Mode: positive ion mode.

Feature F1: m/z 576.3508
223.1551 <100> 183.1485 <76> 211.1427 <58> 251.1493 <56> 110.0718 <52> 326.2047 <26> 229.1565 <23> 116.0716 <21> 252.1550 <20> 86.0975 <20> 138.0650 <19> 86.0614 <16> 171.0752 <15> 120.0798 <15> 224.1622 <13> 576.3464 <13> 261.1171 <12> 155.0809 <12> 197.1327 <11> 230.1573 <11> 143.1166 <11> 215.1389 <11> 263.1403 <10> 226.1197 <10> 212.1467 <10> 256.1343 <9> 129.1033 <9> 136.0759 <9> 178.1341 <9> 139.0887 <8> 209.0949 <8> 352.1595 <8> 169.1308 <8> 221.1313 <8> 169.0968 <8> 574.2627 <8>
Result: C28H46N7O6+; most likely C28H45N7O6 as [M+H]+. No structure assigned. Confidence 0.92. Eluted at 2.5 min.
Chance of each structure for C28H45N7O6 [M+H]+: CC(C)CC(NC(=O)C1CCCN1C(=O)C(CC(C)C)NC(=O)C(N)Cc1cnc[nH]1)C(=O)N1CCCC1C(=O)O: 0.13 | CCC(C)C(NC(=O)C1CCCN1C(=O)C(NC(=O)C(N)Cc1cnc[nH]1)C(C)CC)C(=O)N1CCCC1C(=O)O (in silico): 0.04 | CCC(C)C(NC(=O)C(N)Cc1cnc[nH]1)C(=O)N1CCCC1C(=O)NC(CC(C)C)C(=O)N1CCCC1C(=O)O (in silico): 0.03 | something else: 0.80
Fragment ions: 86.0975 C5H12N+ | 110.0718 C5H8N3+ | 116.0716 C5H10NO2+ | 129.1033 C6H13N2O+ | 136.0759 C8H10NO+ | 155.0809 C5H9N5O+• | 169.0968 C8H13N2O2+ | 171.0752 C5H9N5O2+• | 178.1341 C10H16N3+ | 197.1327 C15H17+ | 211.1427 C9H17N5O+• | 215.1389 C10H19N2O3+ | 226.1197 C10H16N3O3+ | 229.1565 C11H21N2O3+ | 251.1493 C11H23O6+ | 256.1343 C16H18NO2+ | 261.1171 C18H15NO+• | 263.1403 C14H19N2O3+ | 326.2047 C11H28N5O6+ | 576.3464 C28H46N7O6+ (precursor)

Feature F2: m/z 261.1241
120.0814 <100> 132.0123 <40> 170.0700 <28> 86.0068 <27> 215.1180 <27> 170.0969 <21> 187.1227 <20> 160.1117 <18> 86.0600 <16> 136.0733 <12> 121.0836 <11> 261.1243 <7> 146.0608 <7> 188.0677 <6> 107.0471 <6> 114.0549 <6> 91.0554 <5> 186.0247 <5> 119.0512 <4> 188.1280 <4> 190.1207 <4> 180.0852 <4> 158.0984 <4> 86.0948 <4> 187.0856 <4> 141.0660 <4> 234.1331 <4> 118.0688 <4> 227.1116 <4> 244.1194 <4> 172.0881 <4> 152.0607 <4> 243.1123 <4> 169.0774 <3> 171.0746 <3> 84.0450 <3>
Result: C14H17N2O3+; most likely C14H16N2O3 as [M+H]+. No structure assigned. Likely class: Carboxylic acids and derivatives. Confidence 0.95. Eluted at 2.5 min.
Chance of each structure for C14H16N2O3 [M+H]+: cyclo(-L-Phe-D-6-Hyp), O=C1C(Cc2ccccc2)N=C(O)C2(O)CCCN12: 0.27 | cyclo(Phe-4-Hyp), O=C1C(Cc2ccccc2)N=C(O)C2CC(O)CN12: 0.20 | 3S-hydroxylcyclo(S-Pro-S-Phe), O=C1NC(Cc2ccccc2)C(=O)N2C(O)CCC12: 0.11 | O=C1NC(Cc2ccccc2)C(=O)N2CCC(O)C12: 0.03 | something else: 0.39
Fragment ions: 86.0600 C4H8NO+ | 91.0554 C7H7+ | 114.0549 C5H8NO2+ | 120.0814 C8H10N+ | 146.0608 C9H8NO+ | 160.1117 C11H14N+ | 170.0700 C7H10N2O3+• | 170.0969 C12H12N+ loss of C2H5NO3 | 187.1227 C12H15N2+ loss of C2H2O3 | 215.1180 C13H15N2O+ loss of CH2O2 | 261.1243 C14H17N2O3+ (precursor)

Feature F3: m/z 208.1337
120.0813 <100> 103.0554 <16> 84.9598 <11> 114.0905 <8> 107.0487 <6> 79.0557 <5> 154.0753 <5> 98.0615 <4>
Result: The ion is C12H18NO2+. Confidence 0.99. Eluted at 2.7 min.
Fragment ions: 103.0554 C8H7+ | 107.0487 C7H7O+ | 120.0813 C8H10N+ loss of C4H8O2

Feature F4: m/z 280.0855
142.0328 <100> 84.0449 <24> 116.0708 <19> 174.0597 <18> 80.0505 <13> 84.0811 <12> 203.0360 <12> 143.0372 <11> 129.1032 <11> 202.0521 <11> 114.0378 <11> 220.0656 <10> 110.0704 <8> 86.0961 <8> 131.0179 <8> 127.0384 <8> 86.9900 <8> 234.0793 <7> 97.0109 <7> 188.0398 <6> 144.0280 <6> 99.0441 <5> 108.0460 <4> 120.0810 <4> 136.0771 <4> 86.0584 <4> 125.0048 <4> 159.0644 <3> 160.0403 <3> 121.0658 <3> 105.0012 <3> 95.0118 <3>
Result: C10H18NO6S+; most likely C10H17NO6S as [M+H]+. No structure assigned. Confidence 0.98. Eluted at 2.4 min.
Chance of each structure for C10H17NO6S [M+H]+: COC(=O)CCC(NC(CS)C(=O)O)C(=O)OC (in silico): 0.21 | O=C(O)CCCC(NC(CCS)C(=O)O)C(=O)O: 0.03 | something else: 0.76
Fragment ions: 80.0505 C5H6N+ | 84.0449 C4H6NO+ | 84.0811 C5H10N+ | 86.0961 C5H12N+ | 86.9900 C3H3OS+ | 97.0109 C5H5S+ | 99.0441 C5H7O2+ | 114.0378 C5H8NS+ | 116.0708 C5H10NO2+ | 120.0810 C8H10N+ | 127.0384 C6H7O3+ | 142.0328 C6H8NOS+ | 174.0597 C7H12NO2S+ | 220.0656 C8H14NO4S+ loss of C2H4O2 | 234.0793 C9H16NO4S+ loss of CH2O2

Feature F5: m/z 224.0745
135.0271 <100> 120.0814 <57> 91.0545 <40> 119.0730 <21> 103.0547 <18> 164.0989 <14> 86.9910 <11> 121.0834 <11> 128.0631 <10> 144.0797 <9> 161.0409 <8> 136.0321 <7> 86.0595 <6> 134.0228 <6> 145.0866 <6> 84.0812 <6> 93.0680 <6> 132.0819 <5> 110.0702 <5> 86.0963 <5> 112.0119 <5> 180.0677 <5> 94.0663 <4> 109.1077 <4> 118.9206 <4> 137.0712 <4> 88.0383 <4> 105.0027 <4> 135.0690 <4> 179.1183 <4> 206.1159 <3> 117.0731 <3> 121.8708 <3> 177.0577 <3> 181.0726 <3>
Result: C11H14NO2S+; most likely C11H13NO2S as [M+H]+. No structure assigned. Confidence 0.96. Eluted at 2.6 min.
Chance of each structure for C11H13NO2S [M+H]+: 2-benzyl-1,3-thiazolidine-4-carboxylic acid, O=C(O)C1CSC(Cc2ccccc2)N1: 0.48 | O=C(O)C(CS)N=CCc1ccccc1 (in silico): 0.04 | something else: 0.48
Fragment ions: 84.0812 C5H10N+ | 86.0595 C4H8NO+ | 86.9910 C3H3OS+ | 91.0545 C7H7+ | 103.0547 C8H7+ | 119.0730 C8H9N+• | 120.0814 C8H10N+ | 132.0819 C9H10N+ loss of C2H4O2S | 135.0271 C8H7S+ loss of C3H7NO2

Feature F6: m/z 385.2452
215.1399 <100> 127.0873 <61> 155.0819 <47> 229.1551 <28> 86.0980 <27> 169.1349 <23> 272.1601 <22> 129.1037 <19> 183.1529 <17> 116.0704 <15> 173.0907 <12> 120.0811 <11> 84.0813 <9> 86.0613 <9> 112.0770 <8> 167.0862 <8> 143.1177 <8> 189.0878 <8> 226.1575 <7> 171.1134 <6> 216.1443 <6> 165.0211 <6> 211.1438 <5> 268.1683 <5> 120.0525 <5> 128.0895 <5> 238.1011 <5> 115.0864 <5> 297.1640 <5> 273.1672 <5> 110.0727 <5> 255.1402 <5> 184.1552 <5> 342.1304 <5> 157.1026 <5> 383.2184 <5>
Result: C18H33N4O5+; most likely C18H32N4O5 as [M+H]+. No structure assigned. Confidence 0.97. Eluted at 2.4 min.
Chance of each structure for C18H32N4O5 [M+H]+: CC(C)CC(N)C(=O)NCC(=O)N1CCCC1C(=O)NC(C(=O)O)C(C)C (in silico): 0.09 | CCC(C)C(N)C(=O)NCC(=O)N1CCCC1C(=O)NC(C(=O)O)C(C)C (in silico): 0.06 | something else: 0.85
Fragment ions: 84.0813 C5H10N+ | 115.0864 C5H11N2O+ | 116.0704 C5H10NO2+ | 120.0811 C8H10N+ | 127.0873 C6H11N2O+ | 143.1177 C7H15N2O+ | 155.0819 C7H11N2O2+ | 157.1026 C12H13+ | 167.0862 C13H11+ | 169.1349 C9H17N2O+ | 171.1134 C8H15N2O2+ | 189.0878 C7H13N2O4+ | 211.1438 C11H19N2O2+ | 215.1399 C10H19N2O3+ | 229.1551 C11H21N2O3+ | 272.1601 C12H22N3O4+

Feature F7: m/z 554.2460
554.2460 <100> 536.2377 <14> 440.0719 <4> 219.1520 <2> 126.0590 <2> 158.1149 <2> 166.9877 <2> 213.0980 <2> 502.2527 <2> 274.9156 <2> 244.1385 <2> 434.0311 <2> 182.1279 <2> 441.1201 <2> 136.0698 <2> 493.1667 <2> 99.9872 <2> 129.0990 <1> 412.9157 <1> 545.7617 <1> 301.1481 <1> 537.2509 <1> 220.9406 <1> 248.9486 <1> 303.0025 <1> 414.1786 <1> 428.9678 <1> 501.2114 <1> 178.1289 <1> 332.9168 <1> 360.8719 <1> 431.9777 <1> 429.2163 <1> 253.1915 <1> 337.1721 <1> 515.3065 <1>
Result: Ion C27H34FN7O3P+; neutral C27H33FN7O3P, RDBE 15; structure open. Eluted at 3.9 min.
Fragment ions: 493.1667 C25H25FN5O3P+• | 554.2460 C27H34FN7O3P+ (precursor)

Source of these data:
MS platform: maXis
Preparation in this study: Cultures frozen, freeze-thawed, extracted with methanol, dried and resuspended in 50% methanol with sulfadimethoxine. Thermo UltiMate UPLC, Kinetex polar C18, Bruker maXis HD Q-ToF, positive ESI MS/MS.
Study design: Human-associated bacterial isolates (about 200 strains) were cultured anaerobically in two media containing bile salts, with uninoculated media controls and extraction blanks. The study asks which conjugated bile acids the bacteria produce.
Run type: medium control
Medium: fecal culture medium with bile salts
Extract: methanol
Method: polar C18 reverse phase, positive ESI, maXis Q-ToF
Strain: Bifidobacterium breve JCP7499
Time: 72 h anaerobic incubation
Title: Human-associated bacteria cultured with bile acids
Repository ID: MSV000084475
